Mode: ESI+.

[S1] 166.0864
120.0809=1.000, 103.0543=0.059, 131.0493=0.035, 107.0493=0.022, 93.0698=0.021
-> Putatively Phenylalanine (C9H11NO2, [M+H]+): NC(Cc1ccccc1)C(=O)O. Class: Organic acids and derivatives / Carboxylic acids and derivatives. Retention 3.9 min. Collision energy 40.
Assigned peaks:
  93.0698 C7H9+ (loss of C2H3NO2)
  103.0543 C8H7+ (loss of CH5NO2)
  107.0493 C7H7O+ (loss of C2H5NO)
  120.0809 C8H10N+ (loss of CH2O2)
  131.0493 C9H7O+ (loss of H2O + NH3)

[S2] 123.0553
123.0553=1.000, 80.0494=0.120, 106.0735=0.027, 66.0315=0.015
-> C6H7N2O+; most likely C6H6N2O as [M+H]+. No structure assigned. (p = 0.92). Retention 3.8 min. Collision energy 40.
Assigned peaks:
  80.0494 C5H6N+ (loss of HNCO)
  123.0553 C6H7N2O+ (precursor)
Possible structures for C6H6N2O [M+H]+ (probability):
  Nicotinamide, NC(=O)c1cccnc1 (41%)
  Isonicotinamide, NC(=O)c1ccncc1 (11%)
  4H-pyrrolo[1,2-e][1,2,5]oxadiazine, C1=NOc2cccn2C1 (4%)
  not listed (44%)

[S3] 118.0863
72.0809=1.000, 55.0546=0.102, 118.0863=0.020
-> The ion is C5H12NO2+. Class: Carboxylic acids and derivatives. (p = 1.00). Retention 3.7 min. Collision energy 40.
Assigned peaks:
  55.0546 C4H7+ (loss of CH5NO2)
  72.0809 C4H10N+ (loss of CH2O2)
  118.0863 C5H12NO2+ (precursor)

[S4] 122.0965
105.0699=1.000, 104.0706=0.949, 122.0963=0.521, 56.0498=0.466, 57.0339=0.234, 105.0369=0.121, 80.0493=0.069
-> The ion is C8H12N+. (p = 0.99). Retention 3.8 min. Collision energy 40.
Assigned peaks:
  56.0498 C3H6N+ (loss of C5H6)
  80.0493 C5H6N+ (loss of C3H6)
  105.0699 C8H9+ (loss of NH3)
  122.0963 C8H12N+ (precursor)
Possible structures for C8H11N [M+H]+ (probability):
  Phenethylamine, NCCc1ccccc1 (26%)
  not listed (74%)

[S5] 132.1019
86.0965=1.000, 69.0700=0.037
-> C6H14NO2+; most likely C6H13NO2 as [M+H]+. No structure assigned. Class: Carboxylic acids and derivatives. (p = 0.99). Retention 3.7 min. Collision energy 40.
Assigned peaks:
  86.0965 C5H12N+ (loss of CH2O2)
Possible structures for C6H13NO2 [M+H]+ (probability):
  Leucine, CC(C)CC(N)C(=O)O (28%)
  Isoleucine, CCC(C)C(N)C(=O)O (8%)
  not listed (64%)

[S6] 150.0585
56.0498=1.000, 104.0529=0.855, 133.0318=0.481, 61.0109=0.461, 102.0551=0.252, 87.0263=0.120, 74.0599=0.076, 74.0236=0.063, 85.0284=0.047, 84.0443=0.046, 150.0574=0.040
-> C5H11NO2S, seen as [M+H]+. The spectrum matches Methionine, S(C)CCC(N)C(=O)O (MSI level 2). Compound class: Carboxylic acids and derivatives. Retention 3.8 min. Collision energy 40.
Assigned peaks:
  56.0498 C3H6N+ (loss of C2H6O2S)
  61.0109 C2H5S+ (loss of C3H7NO2)
  74.0236 C2H4NO2+ (loss of C3H8S)
  74.0599 C3H8NO+ (loss of C2H4OS)
  84.0443 C4H6NO+ (loss of CH6OS)
  85.0284 C4H5O2+ (loss of CH7NS)
  87.0263 C4H7S+ (loss of CH5NO2)
  102.0551 C4H8NO2+ (loss of CH4S)
  104.0529 C4H10NS+ (loss of CH2O2)
  133.0318 C5H9O2S+ (loss of NH3)
  150.0574 C5H12NO2S+ (precursor)

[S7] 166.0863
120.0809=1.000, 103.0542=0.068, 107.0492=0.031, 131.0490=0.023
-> [M+H]+ of C9H11NO2: Phenylalanine, NC(Cc1ccccc1)C(=O)O. Class: Carboxylic acids and derivatives. (p = 0.95). Retention 3.8 min. Collision energy 40.
Assigned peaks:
  103.0542 C8H7+ (loss of CH5NO2)
  120.0809 C8H10N+ phenylalanine immonium
Possible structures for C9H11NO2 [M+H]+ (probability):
  Phenylalanine, NC(Cc1ccccc1)C(=O)O (95%)
  not listed (5%)

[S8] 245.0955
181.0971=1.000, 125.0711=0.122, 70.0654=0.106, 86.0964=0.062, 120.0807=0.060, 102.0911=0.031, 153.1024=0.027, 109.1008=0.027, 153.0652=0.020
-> C10H17N2O3S+; most likely C10H16N2O3S as [M+H]+. No structure assigned. Class: Carboxylic acids and derivatives. (p = 0.97). Retention 3.7 min. Collision energy 40.
Assigned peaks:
  70.0654 C4H8N+ (loss of C6H9NO3S)
  86.0964 C5H12N+ (loss of C5H5NO3S)
  120.0807 C8H10N+ (loss of C2H7NO3S)
  125.0711 C6H9N2O+ (loss of C4H8O2S)
  181.0971 C9H13N2O2+ (loss of CH4OS)
Possible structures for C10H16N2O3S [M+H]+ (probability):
  Cyclo(L-Pro-OMet), C[S+]([O-])CCC1NC(=O)C2CCCN2C1=O (49%)
  not listed (51%)

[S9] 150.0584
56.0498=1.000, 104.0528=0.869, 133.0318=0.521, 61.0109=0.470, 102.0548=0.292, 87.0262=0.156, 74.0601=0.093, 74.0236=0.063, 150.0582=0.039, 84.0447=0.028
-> C5H11NO2S, seen as [M+H]+. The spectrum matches Methionine, CSCCC(N)C(=O)O (MSI level 2). Class: Carboxylic acids and derivatives. Retention 4.0 min. Collision energy 40.
Assigned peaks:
  56.0498 C3H6N+ (loss of C2H6O2S)
  61.0109 C2H5S+ (loss of C3H7NO2)
  74.0236 C2H4NO2+ (loss of C3H8S)
  74.0601 C3H8NO+ (loss of C2H4OS)
  84.0447 C4H6NO+ (loss of CH6OS)
  87.0262 C4H7S+ (loss of CH5NO2)
  102.0548 C4H8NO2+ (loss of CH4S)
  104.0528 C4H10NS+ (loss of CH2O2)
  133.0318 C5H9O2S+ (loss of NH3)
  150.0582 C5H12NO2S+ (precursor)

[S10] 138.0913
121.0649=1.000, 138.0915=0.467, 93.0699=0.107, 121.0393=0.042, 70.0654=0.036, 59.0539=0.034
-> The ion is C8H12NO+. (p = 1.00). Retention 3.9 min. Collision energy 40.
Assigned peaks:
  93.0699 C7H9+ (loss of CH3NO)
  121.0649 C8H9O+ (loss of NH3)
  138.0915 C8H12NO+ (precursor)

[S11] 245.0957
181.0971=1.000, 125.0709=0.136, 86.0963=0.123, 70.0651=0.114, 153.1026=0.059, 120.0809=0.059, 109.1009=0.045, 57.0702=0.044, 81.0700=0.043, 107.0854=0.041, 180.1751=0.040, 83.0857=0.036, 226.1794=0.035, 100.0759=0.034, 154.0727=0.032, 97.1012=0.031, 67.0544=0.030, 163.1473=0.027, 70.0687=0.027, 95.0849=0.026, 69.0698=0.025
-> C10H17N2O3S+; most likely C10H16N2O3S as [M+H]+. No structure assigned. Class: Carboxylic acids and derivatives. (p = 0.94). Retention 3.9 min. Collision energy 40.
Assigned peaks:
  57.0702 C4H9+ (loss of C6H8N2O3S)
  70.0651 C4H8N+ (loss of C6H9NO3S)
  81.0700 C6H9+ (loss of C4H8N2O3S)
  86.0963 C5H12N+ (loss of C5H5NO3S)
  107.0854 C8H11+ (loss of C2H6N2O3S)
  109.1009 C8H13+ (loss of C2H4N2O3S)
  120.0809 C8H10N+ (loss of C2H7NO3S)
  125.0709 C6H9N2O+ (loss of C4H8O2S)
  153.1026 C8H13N2O+ (loss of C2H4O2S)
  181.0971 C9H13N2O2+ (loss of CH4OS)
Possible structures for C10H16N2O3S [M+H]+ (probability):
  Cyclo(L-Pro-OMet), C[S+]([O-])CCC1NC(=O)C2CCCN2C1=O (16%)
  not listed (84%)

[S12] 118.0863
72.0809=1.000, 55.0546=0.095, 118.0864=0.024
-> The ion is C5H12NO2+. Class: Carboxylic acids and derivatives. (p = 1.00). Retention 3.9 min. Collision energy 40.
Assigned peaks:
  55.0546 C4H7+ (loss of CH5NO2)
  72.0809 C4H10N+ (loss of CH2O2)
  118.0864 C5H12NO2+ (precursor)

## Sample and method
Sample origin: Mus musculus
Mass spectrometer: Thermo Q Exactive Orbitrap
Study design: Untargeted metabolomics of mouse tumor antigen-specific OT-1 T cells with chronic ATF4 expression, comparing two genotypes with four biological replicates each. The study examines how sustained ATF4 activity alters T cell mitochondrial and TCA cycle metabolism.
Extract: 80% methanol
Material: T cells
Sample: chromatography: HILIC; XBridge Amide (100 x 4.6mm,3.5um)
